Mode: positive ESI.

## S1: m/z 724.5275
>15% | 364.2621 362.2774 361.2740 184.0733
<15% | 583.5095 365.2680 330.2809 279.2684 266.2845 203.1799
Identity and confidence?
Composition C41H75NO7P+; not identified further. Likely class: Glycerophospholipids. Eluted at 9.4 min.
Assigned peaks: 184.0733 = C5H15NO4P+; 203.1799 = C15H23+; 266.2845 = C18H36N+; 279.2684 = C19H35O+; 361.2740 = C23H37O3+; 364.2621 = C25H34NO+; 583.5095 = C39H67O3+

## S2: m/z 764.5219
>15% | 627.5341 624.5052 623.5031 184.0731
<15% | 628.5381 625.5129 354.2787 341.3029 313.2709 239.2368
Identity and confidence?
Composition C43H75NO8P+; not identified further. Likely class: Glycerophospholipids. Eluted at 13.1 min.
Assigned peaks: 184.0731 = C5H15NO4P+; 239.2368 = C16H31O+; 341.3029 = C21H41O3+; 354.2787 = C24H36NO+; 623.5031 = C41H67O4+; 627.5341 = C41H71O4+

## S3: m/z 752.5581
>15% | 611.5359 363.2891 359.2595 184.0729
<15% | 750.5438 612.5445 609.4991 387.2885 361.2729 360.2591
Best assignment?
Composition C43H79NO7P+; not identified further. Eluted at 10.5 min.
Assigned peaks: 184.0729 = C5H15NO4P+; 359.2595 = C26H33N+•; 361.2729 = C23H37O3+; 363.2891 = C23H39O3+; 387.2885 = C25H39O3+; 609.4991 = C37H70O4P+; 611.5359 = C41H71O3+; 612.5445 = C37H75NO3P+

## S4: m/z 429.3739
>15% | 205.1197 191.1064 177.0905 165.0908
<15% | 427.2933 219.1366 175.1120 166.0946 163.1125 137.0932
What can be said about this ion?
Composition C29H49O2+; not identified further. Eluted at 10.7 min.
Chance of each structure for C29H48O2 [M+H]+: Cc1c(C)c2c(c(C)c1O)CCC(C)(C=CCC(C)CCCC(C)CCCC(C)C)O2 0.26; other 0.74
Assigned peaks: 165.0908 = C10H13O2+; 175.1120 = C12H15O+; 177.0905 = C11H13O2+; 191.1064 = C12H15O2+; 219.1366 = C14H19O2+

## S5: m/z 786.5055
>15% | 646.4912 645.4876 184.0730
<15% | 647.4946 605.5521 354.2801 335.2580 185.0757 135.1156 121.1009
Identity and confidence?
Composition C45H73NO8P+; not identified further. Eluted at 9.8 min.
Assigned peaks: 184.0730 = C5H15NO4P+; 645.4876 = C43H65O4+

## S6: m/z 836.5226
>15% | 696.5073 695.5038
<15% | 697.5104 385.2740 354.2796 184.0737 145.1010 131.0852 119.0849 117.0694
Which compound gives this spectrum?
Lipid: PE 44:12 (C49H74NO8P, [M+H]+). Sum composition; the individual chains are not resolved. Eluted at 10.0 min.
Assigned peaks: 131.0852 = C10H11+; 354.2796 = C24H36NO+; 385.2740 = C25H37O3+; 695.5038 = C47H67O4+

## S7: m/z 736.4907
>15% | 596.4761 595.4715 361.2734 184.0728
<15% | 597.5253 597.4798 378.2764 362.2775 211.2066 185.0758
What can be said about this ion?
Composition C41H71NO8P+; not identified further. Eluted at 10.1 min.
Assigned peaks: 184.0728 = C5H15NO4P+; 361.2734 = C23H37O3+; 378.2764 = C19H41NO4P+; 595.4715 = C39H63O4+; 597.5253 = C40H69O3+

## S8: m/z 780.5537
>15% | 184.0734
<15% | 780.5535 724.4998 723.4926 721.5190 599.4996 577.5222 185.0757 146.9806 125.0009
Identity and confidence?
Ion C44H79NO8P+, likely [M+H]+ of C44H78NO8P; structure open. Likely class: Glycerophospholipids. Eluted at 9.0 min.
Assigned peaks: 184.0734 = C5H15NO4P+; 599.4996 = C39H67O4+; 723.4926 = C41H72O8P+; 780.5535 = precursor

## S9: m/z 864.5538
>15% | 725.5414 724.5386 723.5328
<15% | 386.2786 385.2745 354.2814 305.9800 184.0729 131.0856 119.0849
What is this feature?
Composition C51H79NO8P+; not identified further. Eluted at 10.3 min.
Assigned peaks: 131.0856 = C10H11+; 184.0729 = C5H15NO4P+; 385.2745 = C25H37O3+; 723.5328 = C49H71O4+

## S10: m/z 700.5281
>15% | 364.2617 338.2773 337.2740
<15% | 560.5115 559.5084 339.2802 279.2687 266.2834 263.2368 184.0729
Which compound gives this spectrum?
Composition C39H75NO7P+; not identified further. Likely class: Glycerophospholipids. Eluted at 10.0 min.
Assigned peaks: 184.0729 = C5H15NO4P+; 263.2368 = C18H31O+; 266.2834 = C18H36N+; 279.2687 = C19H35O+; 337.2740 = C21H37O3+; 559.5084 = C37H67O3+

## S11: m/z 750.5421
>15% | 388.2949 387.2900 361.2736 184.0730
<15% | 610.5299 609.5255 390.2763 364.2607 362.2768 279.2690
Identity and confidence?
Composition C43H77NO7P+; not identified further. Eluted at 9.6 min.
Assigned peaks: 184.0730 = C5H15NO4P+; 361.2736 = C23H37O3+; 364.2607 = C18H39NO4P+; 387.2900 = C25H39O3+; 390.2763 = C20H41NO4P+; 609.5255 = C41H69O3+; 610.5299 = C37H73NO3P+

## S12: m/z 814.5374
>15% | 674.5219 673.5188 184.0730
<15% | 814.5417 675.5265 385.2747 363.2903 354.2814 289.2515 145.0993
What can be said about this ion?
Composition C47H77NO8P+; not identified further. Eluted at 10.4 min.
Assigned peaks: 184.0730 = C5H15NO4P+; 673.5188 = C45H69O4+; 814.5417 = precursor

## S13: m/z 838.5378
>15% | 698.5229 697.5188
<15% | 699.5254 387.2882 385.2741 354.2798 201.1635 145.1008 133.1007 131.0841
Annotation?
[M+H]+ of PE 44:11, C49H76NO8P (rule-based lipid annotation). Eluted at 10.2 min.
Assigned peaks: 133.1007 = C10H13+; 145.1008 = C11H13+; 354.2798 = C24H36NO+; 385.2741 = C25H37O3+; 387.2882 = C25H39O3+; 697.5188 = C47H69O4+

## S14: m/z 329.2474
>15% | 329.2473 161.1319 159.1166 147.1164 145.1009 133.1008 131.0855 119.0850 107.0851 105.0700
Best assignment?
C22H32O2, seen as [M+H]+: FA 22:6. Double-bond position and branching are not determined. Eluted at 8.5 min.
Assigned peaks: 105.0700 = C8H9+; 107.0851 = C8H11+; 119.0850 = C9H11+; 131.0855 = C10H11+; 133.1008 = C10H13+; 145.1009 = C11H13+; 147.1164 = C11H15+; 159.1166 = C12H15+; 161.1319 = C12H17+; 329.2473 = precursor

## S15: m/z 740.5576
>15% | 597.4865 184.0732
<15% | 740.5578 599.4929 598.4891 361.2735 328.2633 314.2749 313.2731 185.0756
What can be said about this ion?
Lipid: PC O-34:4 (C42H78NO7P, [M+H]+). Eluted at 10.6 min.
Assigned peaks: 184.0732 = C5H15NO4P+; 313.2731 = C19H37O3+; 361.2735 = C23H37O3+; 740.5578 = precursor

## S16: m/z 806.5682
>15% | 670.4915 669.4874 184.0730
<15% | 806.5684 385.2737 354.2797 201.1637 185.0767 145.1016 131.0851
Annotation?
[M+H]+ of PC 38:6, C46H80NO8P (rule-based lipid annotation). Only the total of carbons and double bonds is known. Eluted at 9.7 min.
Assigned peaks: 184.0730 = C5H15NO4P+; 385.2737 = C25H37O3+; 669.4874 = C45H65O4+; 806.5684 = precursor

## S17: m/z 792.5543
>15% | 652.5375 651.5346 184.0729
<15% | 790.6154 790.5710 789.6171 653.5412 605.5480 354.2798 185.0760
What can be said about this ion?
Composition C45H79NO8P+; not identified further. Eluted at 10.1 min.
Assigned peaks: 184.0729 = C5H15NO4P+; 605.5480 = C39H73O4+; 651.5346 = C43H71O4+

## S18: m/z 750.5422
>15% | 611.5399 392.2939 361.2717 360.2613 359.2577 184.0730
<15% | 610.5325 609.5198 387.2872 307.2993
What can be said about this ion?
Composition C43H77NO7P+; not identified further. Likely class: Glycerophospholipids. Eluted at 10.2 min.
Assigned peaks: 184.0730 = C5H15NO4P+; 307.2993 = C21H39O+; 359.2577 = C23H35O3+; 361.2717 = C23H37O3+; 387.2872 = C25H39O3+; 392.2939 = C27H38NO+; 610.5325 = C37H73NO3P+; 611.5399 = C41H71O3+

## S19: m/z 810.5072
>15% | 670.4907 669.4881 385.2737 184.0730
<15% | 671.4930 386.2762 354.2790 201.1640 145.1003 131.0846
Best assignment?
Composition C47H73NO8P+; not identified further. Eluted at 9.8 min.
Assigned peaks: 131.0846 = C10H11+; 145.1003 = C11H13+; 184.0730 = C5H15NO4P+; 201.1640 = C15H21+; 354.2790 = C24H36NO+; 385.2737 = C25H37O3+; 669.4881 = C45H65O4+

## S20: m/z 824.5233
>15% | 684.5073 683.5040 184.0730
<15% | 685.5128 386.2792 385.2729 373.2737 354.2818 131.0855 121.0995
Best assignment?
Formula only (level 4): ion C48H75NO8P+; adduct uncertain. Eluted at 10.0 min.
Assigned peaks: 131.0855 = C10H11+; 184.0730 = C5H15NO4P+; 373.2737 = C24H37O3+; 385.2729 = C25H37O3+; 683.5040 = C46H67O4+

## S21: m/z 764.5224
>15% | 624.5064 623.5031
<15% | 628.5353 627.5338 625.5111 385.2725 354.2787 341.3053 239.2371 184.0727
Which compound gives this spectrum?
Composition C43H75NO8P+; not identified further. Eluted at 11.2 min.
Assigned peaks: 184.0727 = C5H15NO4P+; 239.2371 = C16H31O+; 354.2787 = C24H36NO+; 623.5031 = C41H67O4+; 627.5338 = C41H71O4+

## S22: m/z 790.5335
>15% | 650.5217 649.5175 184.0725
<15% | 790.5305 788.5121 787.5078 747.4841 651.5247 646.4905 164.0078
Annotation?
Composition C45H77NO8P+; not identified further. Eluted at 13.1 min.
Assigned peaks: 184.0725 = C5H15NO4P+; 649.5175 = C43H69O4+; 790.5305 = precursor

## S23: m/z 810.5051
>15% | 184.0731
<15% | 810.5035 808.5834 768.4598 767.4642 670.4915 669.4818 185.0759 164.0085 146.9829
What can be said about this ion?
Composition C45H74NNaO8P+; not identified further. Eluted at 10.3 min.
Assigned peaks: 146.9829 = C4H4O4P+; 164.0085 = C2H8NNaO4P+; 670.4915 = C39H70NNaO4P+; 810.5035 = precursor

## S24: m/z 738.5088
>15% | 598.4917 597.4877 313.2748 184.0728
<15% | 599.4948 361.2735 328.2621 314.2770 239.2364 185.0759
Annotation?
Composition C41H73NO8P+; not identified further. Eluted at 10.5 min.
Assigned peaks: 184.0728 = C5H15NO4P+; 313.2748 = C22H35N+•; 361.2735 = C23H37O3+; 597.4877 = C39H65O4+

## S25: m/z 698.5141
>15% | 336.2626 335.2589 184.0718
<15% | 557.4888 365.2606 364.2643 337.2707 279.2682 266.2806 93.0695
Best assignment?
Composition C39H73NO7P+; not identified further. Likely class: Glycerophospholipids. Eluted at 8.7 min.
Assigned peaks: 93.0695 = C7H9+; 184.0718 = C9H12O4+•; 279.2682 = C19H35O+; 335.2589 = C21H35O3+; 364.2643 = C25H34NO+

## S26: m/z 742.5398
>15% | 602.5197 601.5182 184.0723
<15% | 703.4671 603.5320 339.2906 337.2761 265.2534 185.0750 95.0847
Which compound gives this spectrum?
Composition C41H77NO8P+; not identified further. Likely class: Glycerophospholipids. Eluted at 9.5 min.
Assigned peaks: 184.0723 = C5H15NO4P+; 601.5182 = C39H69O4+; 603.5320 = C39H71O4+

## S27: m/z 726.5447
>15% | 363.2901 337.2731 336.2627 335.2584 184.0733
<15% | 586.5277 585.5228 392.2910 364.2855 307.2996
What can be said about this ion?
Composition C41H77NO7P+; not identified further. Eluted at 10.9 min.
Assigned peaks: 184.0733 = C5H15NO4P+; 307.2996 = C21H39O+; 335.2584 = C21H35O3+; 337.2731 = C21H37O3+; 363.2901 = C23H39O3+; 364.2855 = C22H38NO3+; 392.2910 = C20H43NO4P+; 585.5228 = C39H69O3+

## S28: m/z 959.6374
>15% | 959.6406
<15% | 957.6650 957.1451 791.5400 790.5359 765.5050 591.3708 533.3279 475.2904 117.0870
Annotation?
Unassigned. Eluted at 11.5 min.

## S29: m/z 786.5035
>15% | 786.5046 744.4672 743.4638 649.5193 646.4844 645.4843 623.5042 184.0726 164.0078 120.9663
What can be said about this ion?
Composition C43H74NNaO8P+; not identified further. Eluted at 11.2 min.
Assigned peaks: 164.0078 = C2H8NNaO4P+; 623.5042 = C41H67O4+; 649.5193 = C39H72NO4P+•; 743.4638 = C41H69NaO8P+; 744.4672 = C41H70NaO8P+•; 786.5046 = precursor

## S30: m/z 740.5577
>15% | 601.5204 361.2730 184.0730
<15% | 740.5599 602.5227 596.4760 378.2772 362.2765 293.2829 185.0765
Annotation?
Level 3: PC O-34:4 | C42H78NO7P | [M+H]+. Only the total of carbons and double bonds is known. Eluted at 10.1 min.
Assigned peaks: 184.0730 = C5H15NO4P+; 361.2730 = C23H37O3+; 601.5204 = C39H69O4+; 740.5599 = precursor

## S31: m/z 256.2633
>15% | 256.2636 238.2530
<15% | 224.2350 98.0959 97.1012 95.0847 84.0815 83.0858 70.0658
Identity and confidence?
Ion C16H34NO+, likely [M+H]+ of C16H33NO; structure open. Eluted at 9.2 min.
Assigned peaks: 70.0658 = C4H8N+; 83.0858 = C6H11+; 84.0815 = C5H10N+; 95.0847 = C7H11+; 97.1012 = C7H13+; 98.0959 = C6H12N+; 238.2530 = C16H32N+; 256.2636 = precursor

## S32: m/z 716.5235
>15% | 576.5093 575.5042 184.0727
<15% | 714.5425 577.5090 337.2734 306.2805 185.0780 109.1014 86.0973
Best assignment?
Composition C39H75NO8P+; not identified further. Likely class: Glycerophospholipids. Eluted at 9.4 min.
Assigned peaks: 184.0727 = C5H15NO4P+; 337.2734 = C21H37O3+; 575.5042 = C37H67O4+

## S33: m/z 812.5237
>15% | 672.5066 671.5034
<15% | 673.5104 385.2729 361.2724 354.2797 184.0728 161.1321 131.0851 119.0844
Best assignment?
Composition C47H75NO8P+; not identified further. Eluted at 10.0 min.
Assigned peaks: 184.0728 = C5H15NO4P+; 354.2797 = C24H36NO+; 361.2724 = C23H37O3+; 385.2729 = C25H37O3+; 671.5034 = C45H67O4+

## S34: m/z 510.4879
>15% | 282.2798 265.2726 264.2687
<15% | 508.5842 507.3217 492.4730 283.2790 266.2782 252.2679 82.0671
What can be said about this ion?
Fragments are those of a ceramide. Mass fits Cer 18:1;O2/14:0, C32H63NO3, as [M+H]+. Double-bond positions are not determined. Eluted at 10.8 min.
Assigned peaks: 252.2679 = C17H34N+; 264.2687 = C18H34N+

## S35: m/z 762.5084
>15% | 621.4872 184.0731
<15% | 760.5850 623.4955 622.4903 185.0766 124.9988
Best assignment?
Composition C43H73NO8P+; not identified further. Likely class: Glycerophospholipids. Eluted at 10.1 min.
Assigned peaks: 184.0731 = C5H15NO4P+; 621.4872 = C41H65O4+

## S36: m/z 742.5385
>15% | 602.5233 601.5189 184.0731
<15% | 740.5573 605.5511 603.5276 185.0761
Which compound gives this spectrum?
Composition C41H77NO8P+; not identified further. Likely class: Glycerophospholipids. Eluted at 9.9 min.
Assigned peaks: 184.0731 = C5H15NO4P+; 601.5189 = C39H69O4+

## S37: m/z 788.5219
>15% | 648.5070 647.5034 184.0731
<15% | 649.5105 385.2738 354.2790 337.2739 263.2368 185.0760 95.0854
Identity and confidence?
Composition C45H75NO8P+; not identified further. Eluted at 10.3 min.
Assigned peaks: 184.0731 = C5H15NO4P+; 263.2368 = C18H31O+; 337.2739 = C21H37O3+; 354.2790 = C24H36NO+; 647.5034 = C43H67O4+

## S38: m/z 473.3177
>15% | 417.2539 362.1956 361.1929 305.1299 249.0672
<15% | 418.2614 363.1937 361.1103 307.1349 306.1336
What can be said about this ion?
Ion C29H46O3P+, likely [M+H]+ of C29H45O3P; structure open. Eluted at 9.8 min.
Chance of each structure for C29H45O3P [M+H]+: CC(C)(C)c1ccc(OP(C)(=O)Oc2ccc(C(C)(C)C)cc2C(C)(C)C)c(C(C)(C)C)c1 0.25; bis(2,4-ditert-butylphenyl) methyl phosphite, COP(Oc1ccc(C(C)(C)C)cc1C(C)(C)C)Oc1ccc(C(C)(C)C)cc1C(C)(C)C 0.14; Cc1cc(C(C)(C)C)c(OP(O)Oc2ccc(C(C)(C)C)cc2C(C)(C)C)c(C(C)(C)C)c1 0.11; other 0.50
Assigned peaks: 249.0672 = C13H14O3P+; 305.1299 = C17H22O3P+; 361.1929 = C21H30O3P+; 417.2539 = C25H38O3P+

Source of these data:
Source given for the study: food metagenome
Mass spectrometer: maXis
Study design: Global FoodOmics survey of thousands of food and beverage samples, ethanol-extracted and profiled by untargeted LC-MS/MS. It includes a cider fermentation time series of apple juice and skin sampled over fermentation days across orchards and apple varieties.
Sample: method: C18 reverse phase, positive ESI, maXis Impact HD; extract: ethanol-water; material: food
Study: GFOP - Food - Plate1-26;28
